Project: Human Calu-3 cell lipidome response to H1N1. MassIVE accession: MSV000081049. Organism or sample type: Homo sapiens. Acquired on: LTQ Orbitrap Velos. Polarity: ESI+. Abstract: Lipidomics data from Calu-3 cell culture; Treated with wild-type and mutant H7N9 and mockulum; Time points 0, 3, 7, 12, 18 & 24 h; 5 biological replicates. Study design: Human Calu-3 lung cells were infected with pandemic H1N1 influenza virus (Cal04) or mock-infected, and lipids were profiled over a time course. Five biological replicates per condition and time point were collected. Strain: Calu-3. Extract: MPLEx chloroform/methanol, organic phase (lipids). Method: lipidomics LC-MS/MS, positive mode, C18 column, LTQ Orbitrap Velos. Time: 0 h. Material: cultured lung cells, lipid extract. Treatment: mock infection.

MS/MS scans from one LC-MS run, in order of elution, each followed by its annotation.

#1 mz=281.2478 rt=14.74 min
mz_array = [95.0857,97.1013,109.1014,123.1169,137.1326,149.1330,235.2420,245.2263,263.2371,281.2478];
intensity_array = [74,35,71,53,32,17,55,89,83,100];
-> Ion formula C18H33O2+; adduct and structure open.
Peaks:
281.2478: C18H33O2+ precursor
263.2371: C18H31O+ (H2O lost)
245.2263: C18H29+ (2 H2O lost)
235.2420: C17H31+ (CH2O2 lost)
149.1330: C11H17+
137.1326: C10H17+
123.1169: C9H15+
109.1014: C8H13+
97.1013: C7H13+
95.0857: C7H11+

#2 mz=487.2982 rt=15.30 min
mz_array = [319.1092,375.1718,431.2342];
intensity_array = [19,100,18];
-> Likely formula C29H43O4P ([M+H]+, ion C29H44O4P+).
Structure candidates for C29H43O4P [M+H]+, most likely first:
CC(C)(C)c1cc2c(c(C(C)(C)C)c1)OP(=O)(O)Oc1c(cc(C(C)(C)C)cc1C(C)(C)C)C2 0.48
CC(C)(C)c1ccc2c(C(C)(C)C)c1Cc1c(C(C)(C)C)ccc(c1C(C)(C)C)OP(=O)(O)O2 0.04
COP1(=O)Oc2c(cc(C(C)(C)C)cc2C(C)(C)C)-c2cc(C(C)(C)C)cc(C(C)(C)C)c2O1 0.04
CC(C)(C)c1cc2c(c(C(C)(C)C)c1)Cc1c(cc(C(C)(C)C)cc1C(C)(C)C)OP(=O)(O)O2 0.04
other 0.40
Peaks:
431.2342: C25H36O4P+ (C4H8 lost)
375.1718: C21H28O4P+
319.1092: C17H20O4P+

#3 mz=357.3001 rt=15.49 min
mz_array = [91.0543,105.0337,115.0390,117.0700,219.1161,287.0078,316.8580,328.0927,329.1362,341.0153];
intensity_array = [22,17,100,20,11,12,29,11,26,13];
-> Likely formula C21H40O4 ([M+H]+, ion C21H41O4+).
Peaks:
117.0700: C9H9+
115.0390: C5H7O3+
105.0337: C7H5O+
91.0543: C7H7+

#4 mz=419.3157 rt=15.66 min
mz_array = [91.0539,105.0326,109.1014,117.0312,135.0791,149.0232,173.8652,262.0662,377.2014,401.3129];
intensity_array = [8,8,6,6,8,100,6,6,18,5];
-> Likely formula C26H42O4 ([M+H]+, ion C26H43O4+).
Structure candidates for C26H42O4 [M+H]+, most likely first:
Diisononyl phthalate, CC(C)CCCCCCOC(=O)c1ccccc1C(=O)OCCCCCCC(C)C 0.18
Octyl decyl phthalate, CCCCCCCCCCOC(=O)c1ccccc1C(=O)OCCCCCCCC 0.06
Dinonyl phthalate, CCCCCCCCCOC(=O)c1ccccc1C(=O)OCCCCCCCCC 0.03
other 0.73
Peaks:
149.0232: C8H5O3+
109.1014: C8H13+
105.0326: C7H5O+
91.0539: C7H7+

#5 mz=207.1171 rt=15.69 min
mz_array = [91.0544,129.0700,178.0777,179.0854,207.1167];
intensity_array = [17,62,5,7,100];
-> Ion formula C16H15+; adduct and structure open.
Peaks:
207.1167: C16H15+ precursor
179.0854: C14H11+ (C2H4 lost)
129.0700: C10H9+ (C6H6 lost)
91.0544: C7H7+

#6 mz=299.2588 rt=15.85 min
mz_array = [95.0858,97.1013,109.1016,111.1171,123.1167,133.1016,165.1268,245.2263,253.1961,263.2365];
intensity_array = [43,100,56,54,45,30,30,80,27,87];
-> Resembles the [M+H]+ spectrum of FA 18:2 (m/z 281.2475); the precursor differs by +H2O. 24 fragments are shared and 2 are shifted. Ion formula C18H35O3+. The link is tentative.
Peaks:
263.2365: C18H31O+ (2 H2O lost)
245.2263: C18H29+ (3 H2O lost)
133.1016: C10H13+
123.1167: C9H15+
111.1171: C8H15+
109.1016: C8H13+
97.1013: C7H13+
95.0858: C7H11+

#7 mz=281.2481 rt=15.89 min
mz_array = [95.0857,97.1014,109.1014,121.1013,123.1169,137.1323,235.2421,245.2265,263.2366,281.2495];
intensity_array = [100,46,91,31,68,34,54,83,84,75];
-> Ion formula C18H33O2+; adduct and structure open.
Peaks:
281.2495: C18H33O2+ precursor
263.2366: C18H31O+ (H2O lost)
245.2265: C18H29+ (2 H2O lost)
235.2421: C17H31+ (CH2O2 lost)
137.1323: C10H17+
123.1169: C9H15+
121.1013: C9H13+
109.1014: C8H13+
97.1014: C7H13+
95.0857: C7H11+

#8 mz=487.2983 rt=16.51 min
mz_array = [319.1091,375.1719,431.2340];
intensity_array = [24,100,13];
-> Likely formula C29H43O4P ([M+H]+, ion C29H44O4P+).
Structure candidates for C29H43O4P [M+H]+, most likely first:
CC(C)(C)c1cc2c(c(C(C)(C)C)c1)OP(=O)(O)Oc1c(cc(C(C)(C)C)cc1C(C)(C)C)C2 0.48
CC(C)(C)c1ccc2c(C(C)(C)C)c1Cc1c(C(C)(C)C)ccc(c1C(C)(C)C)OP(=O)(O)O2 0.04
COP1(=O)Oc2c(cc(C(C)(C)C)cc2C(C)(C)C)-c2cc(C(C)(C)C)cc(C(C)(C)C)c2O1 0.04
CC(C)(C)c1cc2c(c(C(C)(C)C)c1)Cc1c(cc(C(C)(C)C)cc1C(C)(C)C)OP(=O)(O)O2 0.04
other 0.40
Peaks:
431.2340: C25H36O4P+ (C4H8 lost)
375.1719: C21H28O4P+
319.1091: C17H20O4P+

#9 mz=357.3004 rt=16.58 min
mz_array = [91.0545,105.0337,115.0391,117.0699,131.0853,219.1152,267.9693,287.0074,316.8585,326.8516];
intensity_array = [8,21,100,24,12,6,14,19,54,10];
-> Likely formula C21H40O4 ([M+H]+, ion C21H41O4+). Class: Fatty Acyls.
Peaks:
131.0853: C10H11+
117.0699: C9H9+
115.0391: C5H7O3+
105.0337: C7H5O+
91.0545: C7H7+

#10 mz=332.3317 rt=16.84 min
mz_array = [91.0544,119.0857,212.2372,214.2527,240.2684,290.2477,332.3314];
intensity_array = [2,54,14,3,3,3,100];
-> Ion formula C23H42N+; adduct and structure open.
Peaks:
332.3314: C23H42N+ precursor
240.2684: C16H34N+ (C7H8 lost)
214.2527: C14H32N+
212.2372: C14H30N+
119.0857: C9H11+
91.0544: C7H7+

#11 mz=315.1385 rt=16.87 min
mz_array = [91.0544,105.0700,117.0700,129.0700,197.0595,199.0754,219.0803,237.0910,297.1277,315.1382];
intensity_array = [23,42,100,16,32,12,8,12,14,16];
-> Best ion formula, uncertain: C22H19O2+.
Peaks:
315.1382: C22H19O2+ precursor
297.1277: C22H17O+ (H2O lost)
237.0910: C16H13O2+ (C6H6 lost)
219.0803: C16H11O+ (C6H8O lost)
199.0754: C13H11O2+
197.0595: C13H9O2+
129.0700: C10H9+
117.0700: C9H9+
105.0700: C8H9+
91.0544: C7H7+

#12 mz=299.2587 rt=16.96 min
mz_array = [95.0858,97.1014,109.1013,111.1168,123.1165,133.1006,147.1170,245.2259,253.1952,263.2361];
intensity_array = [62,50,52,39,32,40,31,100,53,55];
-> Likely formula C18H34O3 ([M+H]+, ion C18H35O3+).
Peaks:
263.2361: C18H31O+ (2 H2O lost)
245.2259: C18H29+ (3 H2O lost)
147.1170: C11H15+
133.1006: C10H13+
123.1165: C9H15+
111.1168: C8H15+
109.1013: C8H13+
97.1014: C7H13+
95.0858: C7H11+

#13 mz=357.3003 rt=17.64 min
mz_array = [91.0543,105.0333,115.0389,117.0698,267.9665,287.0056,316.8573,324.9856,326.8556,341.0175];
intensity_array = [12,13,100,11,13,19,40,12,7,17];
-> Likely formula C21H40O4 ([M+H]+, ion C21H41O4+).
Peaks:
117.0698: C9H9+
115.0389: C5H7O3+
105.0333: C7H5O+
91.0543: C7H7+

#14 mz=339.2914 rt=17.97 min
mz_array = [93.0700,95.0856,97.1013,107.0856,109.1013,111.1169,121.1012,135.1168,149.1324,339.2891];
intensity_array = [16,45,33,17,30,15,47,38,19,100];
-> Ion formula C21H39O3+; adduct and structure open.
Peaks:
339.2891: C21H39O3+ precursor
149.1324: C11H17+
135.1168: C10H15+
121.1012: C9H13+
111.1169: C8H15+
109.1013: C8H13+
107.0856: C8H11+
97.1013: C7H13+
95.0856: C7H11+
93.0700: C7H9+

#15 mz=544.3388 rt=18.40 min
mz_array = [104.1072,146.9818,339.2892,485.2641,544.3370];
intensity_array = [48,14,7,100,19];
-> C26H52NO7P, seen as [M+Na]+: LPC 18:1. The chain is known only by its carbons and double bonds.
Peaks:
544.3370: C26H52NNaO7P+ precursor
485.2641: C23H43NaO7P+ (C3H9N lost)
339.2892: C21H39O3+
146.9818: C2H5NaO4P+
104.1072: C5H14NO+

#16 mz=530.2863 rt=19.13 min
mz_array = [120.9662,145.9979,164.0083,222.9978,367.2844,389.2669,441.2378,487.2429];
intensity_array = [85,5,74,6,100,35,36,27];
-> Likely formula C24H46NO8P ([M+Na]+, ion C24H46NNaO8P+). Class: Glycerophospholipids.
Structure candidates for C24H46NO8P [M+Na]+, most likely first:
CCCCCCCCC=CCCCCCCCC(=O)OCC(COP(=O)(O)OCCN)OC=O (in silico) 0.07
CCCCCCCCC=CCCCCCCCC(=O)OC(COC=O)COP(=O)(O)OCCN (in silico) 0.05
other 0.88
Peaks:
487.2429: C22H41NaO8P+ (C2H5N lost)
441.2378: C21H39NaO6P+ (C3H7NO2 lost)
389.2669: C22H38NaO4+
367.2844: C22H39O4+
222.9978: C4H9NaO7P+
164.0083: C2H8NNaO4P+
145.9979: C2H6NNaO3P+

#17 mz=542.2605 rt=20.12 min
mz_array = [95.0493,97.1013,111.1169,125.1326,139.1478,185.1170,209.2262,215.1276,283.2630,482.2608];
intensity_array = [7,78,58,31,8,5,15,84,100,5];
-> Ion C26H40NO11+; neutral C26H36O11, RDBE 9; structure open.
Peaks:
283.2630: C18H35O2+
215.1276: C11H19O4+
209.2262: C15H29+
185.1170: C10H17O3+
139.1478: C10H19+
125.1326: C9H17+
111.1169: C8H15+
97.1013: C7H13+
95.0493: C6H7O+

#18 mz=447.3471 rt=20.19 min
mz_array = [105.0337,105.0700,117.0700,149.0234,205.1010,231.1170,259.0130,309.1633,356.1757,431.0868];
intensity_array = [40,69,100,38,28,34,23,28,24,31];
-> Ion formula C28H47O4+; adduct and structure open.
Peaks:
205.1010: C16H13+
149.0234: C8H5O3+
117.0700: C9H9+
105.0700: C8H9+
105.0337: C7H5O+

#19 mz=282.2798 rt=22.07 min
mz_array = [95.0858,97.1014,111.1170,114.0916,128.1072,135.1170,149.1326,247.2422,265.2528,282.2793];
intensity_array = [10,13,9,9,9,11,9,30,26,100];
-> Lipid FA 18:1 amide (C18H35NO, [M+H]+), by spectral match. The chain is known only by its carbons and double bonds.
Peaks:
282.2793: C18H36NO+ precursor
265.2528: C18H33O+ (NH3 lost)
247.2422: C18H31+ (H2O + NH3 lost)
149.1326: C11H17+
135.1170: C10H15+
128.1072: C7H14NO+
114.0916: C6H12NO+
111.1170: C8H15+
97.1014: C7H13+
95.0858: C7H11+

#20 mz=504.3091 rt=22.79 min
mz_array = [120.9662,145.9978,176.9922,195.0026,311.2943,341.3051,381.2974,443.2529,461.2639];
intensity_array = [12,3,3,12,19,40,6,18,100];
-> Lipid LPE 18:0 (C23H48NO7P, [M+Na]+), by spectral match. Branching and the place of the chain on the backbone are not determined.
Peaks:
461.2639: C21H43NaO7P+ (C2H5N lost)
443.2529: C21H41NaO6P+ (C2H7NO lost)
381.2974: C21H42NaO4+
341.3051: C21H41O3+
195.0026: C3H9NaO6P+
176.9922: C3H7NaO5P+
145.9978: C2H6NNaO3P+
